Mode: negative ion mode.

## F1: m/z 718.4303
61.9882 5, 78.9590 23 = O3P-, 171.1028 50 = C9H15O3-, 279.2330 100 = C18H31O2-, 396.1799 6 = C16H31NO8P-, 658.4100 55 = C34H61NO9P-
ID: Composition C36H65NO11P-; not identified further. Likely class: Glycerophospholipids. (p = 0.99).

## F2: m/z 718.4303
78.9590 26 = O3P-, 171.1028 100 = C9H15O3-, 279.2330 44 = C18H31O2-, 504.3092 5 = C25H47NO7P-, 658.4102 58 = C34H61NO9P-
ID: Composition C36H65NO11P-; not identified further. Likely class: Glycerophospholipids. (p = 0.99).

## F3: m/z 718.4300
61.9880 4, 78.9588 4 = O3P-, 168.0430 3, 171.1028 34 = C9H15O3-, 279.2329 100 = C18H31O2-, 396.1797 4, 658.4094 89 = C34H61NO9P-, 672.4243 5 = C35H63NO9P-, 718.4285 49 = C36H65NO11P- (precursor)
ID: Composition C36H65NO11P-; not identified further. (p = 0.99).

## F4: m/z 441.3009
323.2745 9 = C24H35-, 325.2534 9 = C23H33O-, 327.2696 52 = C23H35O-, 337.2541 9 = C24H33O-, 341.2863 5, 361.2908 6 = C27H37-, 379.3010 22 = C27H39O-, 397.3124 35 = C27H41O2-, 441.3038 100 = C28H41O4- (precursor)
ID: Ion C28H41O4-, likely [M-H]- of C28H42O4; structure open. (p = 0.98).

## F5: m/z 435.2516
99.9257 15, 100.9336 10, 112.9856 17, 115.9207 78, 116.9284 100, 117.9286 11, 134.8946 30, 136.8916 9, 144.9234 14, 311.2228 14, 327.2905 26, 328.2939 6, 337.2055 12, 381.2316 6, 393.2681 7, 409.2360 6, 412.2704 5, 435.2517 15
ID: Not annotated.

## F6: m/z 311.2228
249.2225 62 = C17H29O-, 267.2331 60 = C17H31O2-, 311.2229 100 = C18H31O4- (precursor)
ID: Ion C18H31O4-, likely [M-H]- of C18H32O4; structure open. (p = 0.98).

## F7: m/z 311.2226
249.2221 57 = C17H29O-, 267.2327 56 = C17H31O2-, 311.2227 100 = C18H31O4- (precursor)
ID: Ion C18H31O4-, likely [M-H]- of C18H32O4; structure open. (p = 0.98).

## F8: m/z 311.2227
249.2225 60 = C17H29O-, 267.2332 60 = C17H31O2-, 311.2228 100 = C18H31O4- (precursor)
ID: Ion C18H31O4-, likely [M-H]- of C18H32O4; structure open. (p = 0.98).

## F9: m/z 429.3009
107.0503 3 = C7H7O-, 109.0659 36 = C7H9O-, 275.2382 12 = C19H31O-, 385.3116 14 = C26H41O2-, 403.3220 6, 429.3014 100 = C27H41O4- (precursor)
ID: Composition C27H41O4-; not identified further. (p = 1.00).

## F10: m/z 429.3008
107.0502 3 = C7H7O-, 109.0658 34 = C7H9O-, 275.2379 12 = C19H31O-, 385.3119 12 = C26H41O2-, 403.3218 5, 429.3015 100 = C27H41O4- (precursor)
ID: Composition C27H41O4-; not identified further. (p = 1.00).

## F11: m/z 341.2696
59.0136 13 = C2H3O2-, 297.2797 22 = C19H37O2-, 341.2697 100 = C20H37O4- (precursor)
ID: Ion C20H37O4-, likely [M-H]- of C20H38O4; structure open. (p = 0.94).
Ranked candidates for C20H38O4 [M-H]-: MEDICA 16, CC(C)(CCCCCCCCCCC(C)(C)CC(=O)O)CC(=O)O, p=0.14 | other, p=0.86

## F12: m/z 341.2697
59.0135 8 = C2H3O2-, 297.2800 27 = C19H37O2-, 341.2701 100 = C20H37O4- (precursor)
ID: Ion C20H37O4-, likely [M-H]- of C20H38O4; structure open. (p = 0.94).
Ranked candidates for C20H38O4 [M-H]-: MEDICA 16, CC(C)(CCCCCCCCCCC(C)(C)CC(=O)O)CC(=O)O, p=0.14 | other, p=0.86

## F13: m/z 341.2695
59.0135 13 = C2H3O2-, 297.2800 25 = C19H37O2-, 341.2699 100 = C20H37O4- (precursor)
ID: Ion C20H37O4-, likely [M-H]- of C20H38O4; structure open. (p = 0.94).
Ranked candidates for C20H38O4 [M-H]-: MEDICA 16, CC(C)(CCCCCCCCCCC(C)(C)CC(=O)O)CC(=O)O, p=0.14 | other, p=0.86

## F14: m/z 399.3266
69.0343 1 = C4H5O-, 107.0503 4 = C7H7O-, 109.0660 1 = C7H9O-, 325.2528 2, 325.2906 11 = C24H37-, 327.2697 7 = C23H35O-, 341.2481 2 = C23H33O2-, 381.3166 13 = C27H41O-, 399.3272 100 = C27H43O2- (precursor)
ID: Composition C27H43O2-; not identified further. Likely class: Steroids and steroid derivatives. (p = 1.00).

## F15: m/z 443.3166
69.0343 3, 107.0503 5 = C7H7O-, 325.2531 3, 325.2905 20 = C24H37-, 327.2700 7 = C23H35O-, 341.2486 2, 381.3166 21 = C27H41O-, 399.3271 100 = C27H43O2-, 443.3183 32 = C28H43O4- (precursor)
ID: Composition C28H43O4-; not identified further. Likely class: Steroids and steroid derivatives. (p = 1.00).

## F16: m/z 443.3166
59.0135 11 = C2H3O2-, 121.0660 76 = C8H9O-, 327.2698 7 = C23H35O-, 407.2957 8 = C28H39O2-, 425.3069 22 = C28H41O3-, 443.3181 100 = C28H43O4- (precursor)
ID: Composition C28H43O4-; not identified further. (p = 1.00).

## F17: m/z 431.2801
95.0502 3 = C6H7O-, 327.2692 3 = C23H35O-, 343.3006 40 = C24H39O-, 387.2904 24 = C25H39O3-, 431.2794 100 = C26H39O5- (precursor)
ID: Ion C26H39O5-, likely [M-H]- of C26H40O5; structure open. (p = 0.99).

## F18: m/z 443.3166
121.0660 91 = C8H9O-, 325.2534 20 = C23H33O-, 327.2697 15 = C23H35O-, 425.3079 13, 443.3185 100 = C28H43O4- (precursor)
ID: Ion C28H43O4-, likely [M-H]- of C28H44O4; structure open. (p = 0.96).

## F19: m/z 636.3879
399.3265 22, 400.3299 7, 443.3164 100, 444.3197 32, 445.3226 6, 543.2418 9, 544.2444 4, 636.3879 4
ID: No annotation.

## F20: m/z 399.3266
69.0343 1 = C4H5O-, 107.0503 3 = C7H7O-, 109.0659 1 = C7H9O-, 325.2529 2 = C23H33O-, 325.2907 10 = C24H37-, 327.2696 6 = C23H35O-, 341.2482 2 = C23H33O2-, 381.3167 13 = C27H41O-, 399.3273 100 = C27H43O2- (precursor)
ID: Composition C27H43O2-; not identified further. (p = 1.00).
